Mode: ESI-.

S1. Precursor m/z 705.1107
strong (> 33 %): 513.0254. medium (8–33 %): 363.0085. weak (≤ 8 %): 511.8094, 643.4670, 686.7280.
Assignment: C21H24F3N6O18- fits the precursor and fragments; [M-H]- of C21H25F3N6O18. Structure not assigned. Observed at 936 s. Collision energy 35.

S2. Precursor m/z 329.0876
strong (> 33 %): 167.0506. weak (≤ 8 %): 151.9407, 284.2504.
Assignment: Tentative composition C14H17O9-. Another ion of the same compound would help confirm this. Confidence 0.80. Observed at 1855 s. Collision energy 35.
Fragment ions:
167.0506: C12H7O-

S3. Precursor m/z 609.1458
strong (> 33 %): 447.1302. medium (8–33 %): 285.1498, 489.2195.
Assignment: Ion formula C27H29O16-; adduct and structure open. Confidence 0.91. Observed at 2169 s. Collision energy 35.
Fragment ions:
285.1498: C18H21O3-
447.1302: C22H23O10-

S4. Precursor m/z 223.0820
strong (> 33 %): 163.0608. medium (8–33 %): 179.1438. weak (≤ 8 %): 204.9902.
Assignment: Ion formula C8H15O7-; adduct and structure open. Confidence 0.99. Observed at 4004 s. Collision energy 35.
Fragment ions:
163.0608: C6H11O5- loss of C2H4O2

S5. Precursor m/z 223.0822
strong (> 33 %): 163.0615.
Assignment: Ion formula C8H15O7-; adduct and structure open. Confidence 0.98. Observed at 4244 s. Collision energy 35.
Fragment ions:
163.0615: C6H11O5- loss of C2H4O2

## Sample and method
Listed for the study as a whole: Petroselinum crispum, blank sample
Acquired on: LTQ-FT (Thermo Fisher Scientific)
This injection: treatment: cultivation shelf grown, 34S labeled; cultivar: Paramount; organism: Petroselinum crispum; tissue: shoot
Dataset: LC-MS analysis of parsley
